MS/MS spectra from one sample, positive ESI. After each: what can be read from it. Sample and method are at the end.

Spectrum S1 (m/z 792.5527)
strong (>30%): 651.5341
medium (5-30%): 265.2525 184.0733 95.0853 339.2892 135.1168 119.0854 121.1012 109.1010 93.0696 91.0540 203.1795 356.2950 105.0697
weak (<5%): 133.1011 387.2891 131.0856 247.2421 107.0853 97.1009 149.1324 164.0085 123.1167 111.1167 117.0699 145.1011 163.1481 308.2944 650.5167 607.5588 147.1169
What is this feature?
The ion is C45H79NO8P+. Likely class: Glycerophospholipids. (p = 1.00). Retention 20.0 min.
Annotated peaks: 651.5341 C43H71O4+; 356.2950 C24H38NO+; 339.2892 C21H39O3+; 265.2525 C18H33O+; 203.1795 C15H23+; 184.0733 C5H15NO4P+; 135.1168 C10H15+; 133.1011 C10H13+; 121.1012 C9H13+; 119.0854 C9H11+; 109.1010 C8H13+; 105.0697 C8H9+; 95.0853 C7H11+; 93.0696 C7H9+; 91.0540 C7H7+

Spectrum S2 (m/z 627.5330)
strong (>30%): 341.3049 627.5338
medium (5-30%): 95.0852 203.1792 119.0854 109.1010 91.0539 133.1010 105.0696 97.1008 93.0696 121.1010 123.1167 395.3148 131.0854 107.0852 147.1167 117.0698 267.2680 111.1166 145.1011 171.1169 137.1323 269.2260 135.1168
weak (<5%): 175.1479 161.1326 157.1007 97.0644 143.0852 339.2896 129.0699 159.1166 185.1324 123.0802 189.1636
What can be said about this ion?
The ion is C41H71O4+. Likely class: Glycerolipids. (p = 0.96). Retention 17.0 min.
Annotated peaks: 627.5338 C41H71O4+ (precursor); 395.3148 C24H43O4+; 341.3049 C21H41O3+; 269.2260 C20H29+; 267.2680 C18H35O+; 203.1792 C15H23+; 175.1479 C13H19+; 171.1169 C13H15+; 161.1326 C12H17+; 157.1007 C12H13+; 147.1167 C11H15+; 145.1011 C11H13+; 137.1323 C10H17+; 135.1168 C10H15+; 133.1010 C10H13+; 131.0854 C10H11+; 123.1167 C9H15+; 121.1010 C9H13+; 119.0854 C9H11+; 117.0698 C9H9+; 111.1166 C8H15+; 109.1010 C8H13+; 107.0852 C8H11+; 105.0696 C8H9+; 97.1008 C7H13+; 97.0644 C6H9O+; 95.0852 C7H11+; 93.0696 C7H9+; 91.0539 C7H7+

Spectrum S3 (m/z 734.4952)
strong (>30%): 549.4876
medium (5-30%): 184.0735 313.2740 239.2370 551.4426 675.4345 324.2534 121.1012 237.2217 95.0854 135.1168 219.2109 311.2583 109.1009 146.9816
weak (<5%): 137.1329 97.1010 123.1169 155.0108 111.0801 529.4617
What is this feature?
Likely formula C38H72NO10P ([M+H]+, ion C38H73NO10P+). Likely class: Glycerophospholipids. (p = 0.98). Retention 15.4 min.
Annotated peaks: 551.4426 C30H64O6P+; 549.4876 C35H65O4+; 324.2534 C19H34NO3+; 313.2740 C19H37O3+; 311.2583 C19H35O3+; 239.2370 C16H31O+; 237.2217 C16H29O+; 219.2109 C16H27+; 184.0735 C5H15NO4P+; 137.1329 C10H17+; 135.1168 C10H15+; 121.1012 C9H13+; 109.1009 C8H13+; 95.0854 C7H11+

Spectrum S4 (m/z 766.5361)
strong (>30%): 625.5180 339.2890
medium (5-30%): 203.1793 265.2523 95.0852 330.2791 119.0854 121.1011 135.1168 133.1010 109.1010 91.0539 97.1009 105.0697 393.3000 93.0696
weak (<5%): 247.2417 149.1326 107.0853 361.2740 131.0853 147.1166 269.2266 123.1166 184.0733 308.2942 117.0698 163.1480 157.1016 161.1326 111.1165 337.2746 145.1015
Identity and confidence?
Fragments are those of a phosphatidylethanolamine. Mass fits PE 38:5, C43H76NO8P, as [M+H]+. Retention 19.4 min.
Annotated peaks: 625.5180 C41H69O4+; 393.3000 C24H41O4+; 339.2890 C21H39O3+; 330.2791 C22H36NO+; 265.2523 C18H33O+; 247.2417 C18H31+; 203.1793 C15H23+; 149.1326 C11H17+; 135.1168 C10H15+; 133.1010 C10H13+; 121.1011 C9H13+; 119.0854 C9H11+; 109.1010 C8H13+; 107.0853 C8H11+; 105.0697 C8H9+; 97.1009 C7H13+; 95.0852 C7H11+; 93.0696 C7H9+; 91.0539 C7H7+

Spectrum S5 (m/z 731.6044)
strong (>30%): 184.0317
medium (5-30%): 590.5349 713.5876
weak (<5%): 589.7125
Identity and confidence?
The ion is C41H84N2O6P+. (p = 0.91). Retention 20.4 min.

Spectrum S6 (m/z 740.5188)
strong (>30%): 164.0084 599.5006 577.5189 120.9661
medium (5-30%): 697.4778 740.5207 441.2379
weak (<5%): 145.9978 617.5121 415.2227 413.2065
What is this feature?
Likely formula C39H76NO8P ([M+Na]+, ion C39H76NNaO8P+). Likely class: Glycerophospholipids. (p = 0.92). Retention 20.8 min.
Annotated peaks: 740.5207 C39H76NNaO8P+ (precursor); 697.4778 C37H71NaO8P+; 599.5006 C37H68NaO4+; 577.5189 C37H69O4+; 441.2379 C21H39NaO6P+; 164.0084 C2H8NNaO4P+; 145.9978 C2H6NNaO3P+

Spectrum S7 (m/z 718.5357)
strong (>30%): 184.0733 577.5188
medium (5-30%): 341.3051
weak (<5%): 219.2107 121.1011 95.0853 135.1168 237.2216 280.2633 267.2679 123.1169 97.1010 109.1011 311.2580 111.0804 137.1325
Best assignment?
The ion is C39H77NO8P+. Likely class: Glycerophospholipids. (p = 1.00). Retention 21.1 min.
Annotated peaks: 577.5188 C37H69O4+; 341.3051 C21H41O3+; 219.2107 C16H27+; 184.0733 C5H15NO4P+; 121.1011 C9H13+

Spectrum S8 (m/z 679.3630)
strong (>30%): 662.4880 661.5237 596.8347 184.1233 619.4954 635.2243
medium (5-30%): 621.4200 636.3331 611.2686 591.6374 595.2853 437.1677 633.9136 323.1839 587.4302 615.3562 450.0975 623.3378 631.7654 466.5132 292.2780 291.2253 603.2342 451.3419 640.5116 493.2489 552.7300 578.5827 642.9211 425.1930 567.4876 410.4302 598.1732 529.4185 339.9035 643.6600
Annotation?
No confident match or formula. Retention 13.5 min.

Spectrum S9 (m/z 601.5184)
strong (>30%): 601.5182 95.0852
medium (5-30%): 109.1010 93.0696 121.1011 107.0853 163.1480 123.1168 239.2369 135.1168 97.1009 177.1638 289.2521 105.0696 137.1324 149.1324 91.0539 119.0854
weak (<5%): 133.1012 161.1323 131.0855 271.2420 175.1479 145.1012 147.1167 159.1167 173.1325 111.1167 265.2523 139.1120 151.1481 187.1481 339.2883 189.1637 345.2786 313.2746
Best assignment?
Likely formula C39H70O5 ([M+H-H2O]+, ion C39H69O4+). Likely class: Glycerolipids. (p = 0.96). Retention 15.9 min.
Annotated peaks: 601.5182 C39H69O4+ (precursor); 345.2786 C23H37O2+; 339.2883 C21H39O3+; 313.2746 C19H37O3+; 289.2521 C20H33O+; 271.2420 C20H31+; 265.2523 C18H33O+; 239.2369 C16H31O+; 189.1637 C14H21+; 187.1481 C14H19+; 177.1638 C13H21+; 175.1479 C13H19+; 173.1325 C13H17+; 163.1480 C12H19+; 161.1323 C12H17+; 159.1167 C12H15+; 151.1481 C11H19+; 149.1324 C11H17+; 147.1167 C11H15+; 145.1012 C11H13+; 139.1120 C9H15O+; 137.1324 C10H17+; 135.1168 C10H15+; 133.1012 C10H13+; 131.0855 C10H11+; 123.1168 C9H15+; 121.1011 C9H13+; 119.0854 C9H11+; 111.1167 C8H15+; 109.1010 C8H13+; 107.0853 C8H11+; 105.0696 C8H9+; 97.1009 C7H13+; 95.0852 C7H11+; 93.0696 C7H9+; 91.0539 C7H7+

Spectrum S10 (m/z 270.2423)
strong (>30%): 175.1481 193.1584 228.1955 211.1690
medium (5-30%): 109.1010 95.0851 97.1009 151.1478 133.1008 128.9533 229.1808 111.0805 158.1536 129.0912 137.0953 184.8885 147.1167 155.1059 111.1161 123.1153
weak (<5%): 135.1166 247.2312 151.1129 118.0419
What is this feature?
The ion is C16H32NO2+. (p = 0.99). Retention 9.8 min.
Annotated peaks: 228.1955 C13H26NO2+; 211.1690 C13H23O2+; 193.1584 C13H21O+; 175.1481 C13H19+; 158.1536 C9H20NO+; 155.1059 C9H15O2+; 151.1478 C11H19+; 147.1167 C11H15+; 137.0953 C9H13O+; 135.1166 C10H15+; 133.1008 C10H13+; 129.0912 C7H13O2+; 111.1161 C8H15+; 111.0805 C7H11O+; 109.1010 C8H13+; 97.1009 C7H13+; 95.0851 C7H11+

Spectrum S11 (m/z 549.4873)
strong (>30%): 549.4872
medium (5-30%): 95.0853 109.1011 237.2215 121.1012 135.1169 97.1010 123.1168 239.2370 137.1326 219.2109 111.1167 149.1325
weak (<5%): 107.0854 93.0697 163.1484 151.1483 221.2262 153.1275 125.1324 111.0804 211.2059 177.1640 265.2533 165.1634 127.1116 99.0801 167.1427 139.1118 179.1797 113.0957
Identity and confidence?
Likely formula C35H66O5 ([M+H-H2O]+, ion C35H65O4+). Likely class: Glycerolipids. (p = 0.92). Retention 14.7 min.
Annotated peaks: 549.4872 C35H65O4+ (precursor); 265.2533 C18H33O+; 239.2370 C16H31O+; 237.2215 C16H29O+; 221.2262 C16H29+; 219.2109 C16H27+; 211.2059 C14H27O+; 177.1640 C13H21+; 163.1484 C12H19+; 153.1275 C10H17O+; 151.1483 C11H19+; 149.1325 C11H17+; 137.1326 C10H17+; 135.1169 C10H15+; 125.1324 C9H17+; 123.1168 C9H15+; 121.1012 C9H13+; 111.1167 C8H15+; 111.0804 C7H11O+; 109.1011 C8H13+; 107.0854 C8H11+; 97.1010 C7H13+; 95.0853 C7H11+; 93.0697 C7H9+

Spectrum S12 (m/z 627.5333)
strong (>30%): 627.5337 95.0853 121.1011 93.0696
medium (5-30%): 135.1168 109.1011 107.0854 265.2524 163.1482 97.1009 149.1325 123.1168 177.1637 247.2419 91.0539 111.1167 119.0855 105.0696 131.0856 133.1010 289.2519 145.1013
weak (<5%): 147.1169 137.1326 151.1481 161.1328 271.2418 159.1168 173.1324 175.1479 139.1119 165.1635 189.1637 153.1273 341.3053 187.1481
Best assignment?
Likely formula C41H72O5 ([M+H-H2O]+, ion C41H71O4+). Likely class: Glycerolipids. (p = 0.99). Retention 16.1 min.
Annotated peaks: 627.5337 C41H71O4+ (precursor); 341.3053 C21H41O3+; 289.2519 C20H33O+; 271.2418 C20H31+; 265.2524 C18H33O+; 247.2419 C18H31+; 189.1637 C14H21+; 187.1481 C14H19+; 177.1637 C13H21+; 175.1479 C13H19+; 173.1324 C13H17+; 165.1635 C12H21+; 163.1482 C12H19+; 161.1328 C12H17+; 159.1168 C12H15+; 153.1273 C10H17O+; 151.1481 C11H19+; 149.1325 C11H17+; 147.1169 C11H15+; 145.1013 C11H13+; 139.1119 C9H15O+; 137.1326 C10H17+; 135.1168 C10H15+; 133.1010 C10H13+; 131.0856 C10H11+; 123.1168 C9H15+; 121.1011 C9H13+; 119.0855 C9H11+; 111.1167 C8H15+; 109.1011 C8H13+; 107.0854 C8H11+; 105.0696 C8H9+; 97.1009 C7H13+; 95.0853 C7H11+; 93.0696 C7H9+; 91.0539 C7H7+

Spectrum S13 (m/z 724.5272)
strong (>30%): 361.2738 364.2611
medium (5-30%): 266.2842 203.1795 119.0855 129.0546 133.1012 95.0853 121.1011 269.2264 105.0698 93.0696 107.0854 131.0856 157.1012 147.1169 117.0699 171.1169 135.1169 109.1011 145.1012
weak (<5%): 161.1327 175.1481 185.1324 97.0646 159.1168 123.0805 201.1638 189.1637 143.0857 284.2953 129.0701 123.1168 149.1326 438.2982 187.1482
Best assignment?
The ion is C41H75NO7P+. Likely class: Glycerophospholipids. (p = 1.00). Retention 20.0 min.
Annotated peaks: 364.2611 C18H39NO4P+; 361.2738 C23H37O3+; 269.2264 C20H29+; 266.2842 C18H36N+; 203.1795 C15H23+; 185.1324 C14H17+; 175.1481 C13H19+; 171.1169 C13H15+; 161.1327 C12H17+; 157.1012 C12H13+; 147.1169 C11H15+; 145.1012 C11H13+; 135.1169 C10H15+; 133.1012 C10H13+; 131.0856 C10H11+; 129.0546 C6H9O3+; 121.1011 C9H13+; 119.0855 C9H11+; 117.0699 C9H9+; 109.1011 C8H13+; 107.0854 C8H11+; 105.0698 C8H9+; 95.0853 C7H11+; 93.0696 C7H9+

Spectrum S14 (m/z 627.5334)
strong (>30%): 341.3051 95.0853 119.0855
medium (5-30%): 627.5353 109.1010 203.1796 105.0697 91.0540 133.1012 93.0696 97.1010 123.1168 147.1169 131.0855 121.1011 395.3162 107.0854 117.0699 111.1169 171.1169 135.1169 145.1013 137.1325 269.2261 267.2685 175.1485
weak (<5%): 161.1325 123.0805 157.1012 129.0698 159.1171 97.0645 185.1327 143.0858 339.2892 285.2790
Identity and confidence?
The ion is C41H71O4+. Likely class: Glycerolipids. (p = 0.96). Retention 17.7 min.
Annotated peaks: 627.5353 C41H71O4+ (precursor); 395.3162 C24H43O4+; 341.3051 C21H41O3+; 269.2261 C20H29+; 267.2685 C18H35O+; 203.1796 C15H23+; 175.1485 C13H19+; 171.1169 C13H15+; 161.1325 C12H17+; 157.1012 C12H13+; 147.1169 C11H15+; 145.1013 C11H13+; 137.1325 C10H17+; 135.1169 C10H15+; 133.1012 C10H13+; 131.0855 C10H11+; 129.0698 C10H9+; 123.1168 C9H15+; 123.0805 C8H11O+; 121.1011 C9H13+; 119.0855 C9H11+; 117.0699 C9H9+; 111.1169 C8H15+; 109.1010 C8H13+; 107.0854 C8H11+; 105.0697 C8H9+; 97.1010 C7H13+; 95.0853 C7H11+; 93.0696 C7H9+; 91.0540 C7H7+

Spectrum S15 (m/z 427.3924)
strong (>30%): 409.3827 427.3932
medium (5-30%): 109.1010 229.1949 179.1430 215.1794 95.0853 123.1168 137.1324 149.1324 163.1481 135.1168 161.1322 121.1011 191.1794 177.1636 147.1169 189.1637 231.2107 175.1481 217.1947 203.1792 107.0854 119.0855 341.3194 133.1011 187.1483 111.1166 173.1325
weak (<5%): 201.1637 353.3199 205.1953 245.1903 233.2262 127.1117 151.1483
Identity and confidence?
Likely formula C30H50O ([M+H]+, ion C30H51O+). Likely class: Prenol lipids. (p = 0.71). Retention 19.3 min.
Chance of each structure for C30H50O [M+H]+: 12% obtusifoliol, C=C(CCC(C)C1CCC2(C)C3=C(CCC12C)C1(C)CCC(O)C(C)C1CC3)C(C)C; 7% cycloartenol, CC(C)=CCCC(C)C1CCC2(C)C3CCC4C(C)(C)C(O)CCC45CC35CCC12C; 6% lanosterol, CC(C)=CCCC(C)C1CCC2(C)C3=C(CCC12C)C1(C)CCC(O)C(C)(C)C1CC3; 6% Citrostadienol, CC=C(CCC(C)C1CCC2C3=CCC4C(C)C(O)CCC4(C)C3CCC21C)C(C)C; 4% C=C(CCC=C(C)CCC=C(C)C)C1CCC2C1(C)CCC1C(C)(C)C(O)CCC12C; 65% other
Annotated peaks: 427.3932 C30H51O+ (precursor); 409.3827 C30H49+; 353.3199 C26H41+; 341.3194 C25H41+; 245.1903 C17H25O+; 233.2262 C17H29+; 231.2107 C17H27+; 229.1949 C17H25+; 217.1947 C16H25+; 215.1794 C16H23+; 205.1953 C15H25+; 203.1792 C15H23+; 201.1637 C15H21+; 191.1794 C14H23+; 189.1637 C14H21+; 187.1483 C14H19+; 179.1430 C12H19O+; 177.1636 C13H21+; 175.1481 C13H19+; 173.1325 C13H17+; 163.1481 C12H19+; 161.1322 C12H17+; 151.1483 C11H19+; 149.1324 C11H17+; 147.1169 C11H15+; 137.1324 C10H17+; 135.1168 C10H15+; 133.1011 C10H13+; 127.1117 C8H15O+; 123.1168 C9H15+; 121.1011 C9H13+; 119.0855 C9H11+; 111.1166 C8H15+; 109.1010 C8H13+; 107.0854 C8H11+; 95.0853 C7H11+

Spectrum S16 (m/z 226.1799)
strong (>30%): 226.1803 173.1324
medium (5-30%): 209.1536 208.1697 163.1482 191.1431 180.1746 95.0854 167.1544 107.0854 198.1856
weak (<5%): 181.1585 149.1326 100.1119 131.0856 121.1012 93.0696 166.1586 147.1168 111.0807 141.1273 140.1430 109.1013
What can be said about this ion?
The ion is C13H24NO2+. (p = 1.00). Retention 9.9 min.
Annotated peaks: 226.1803 C13H24NO2+ (precursor); 209.1536 C13H21O2+; 208.1697 C13H22NO+; 198.1856 C12H24NO+; 191.1431 C13H19O+; 181.1585 C12H21O+; 180.1746 C12H22N+; 173.1324 C13H17+; 166.1586 C11H20N+; 163.1482 C12H19+; 149.1326 C11H17+; 147.1168 C11H15+; 141.1273 C9H17O+; 140.1430 C9H18N+; 131.0856 C10H11+; 121.1012 C9H13+; 111.0807 C7H11O+; 109.1013 C8H13+; 107.0854 C8H11+; 100.1119 C6H14N+; 95.0854 C7H11+; 93.0696 C7H9+

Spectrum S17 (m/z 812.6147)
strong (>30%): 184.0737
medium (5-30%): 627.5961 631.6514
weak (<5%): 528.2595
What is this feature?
[M+H]+ of PC 38:3, C46H86NO8P (rule-based lipid annotation). Sum composition; the individual chains are not resolved. Retention 21.1 min.
Annotated peaks: 627.5961 C42H77NO2+•; 184.0737 C5H15NO4P+

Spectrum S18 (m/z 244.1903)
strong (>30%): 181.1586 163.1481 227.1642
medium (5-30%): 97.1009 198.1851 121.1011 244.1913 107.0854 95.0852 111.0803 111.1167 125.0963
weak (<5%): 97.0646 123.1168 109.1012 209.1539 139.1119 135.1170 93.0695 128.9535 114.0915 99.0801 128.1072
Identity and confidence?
The ion is C13H26NO3+. (p = 1.00). Retention 10.4 min.
Annotated peaks: 244.1913 C13H26NO3+ (precursor); 227.1642 C13H23O3+; 198.1851 C12H24NO+; 181.1586 C12H21O+; 163.1481 C12H19+; 125.0963 C8H13O+; 121.1011 C9H13+; 111.1167 C8H15+; 111.0803 C7H11O+; 107.0854 C8H11+; 97.1009 C7H13+; 97.0646 C6H9O+; 95.0852 C7H11+

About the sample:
Species: Homo sapiens
MS platform: LTQ Orbitrap Velos
Method: positive ion mode lipidomics, LC-MS/MS
Strain: Huh7 cell line
Material: cultured cells (lipid extract)
Treatment: mock infection
Time: 24 h post infection
Project: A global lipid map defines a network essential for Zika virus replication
Keywords: lipidomics, Zika virus
MassIVE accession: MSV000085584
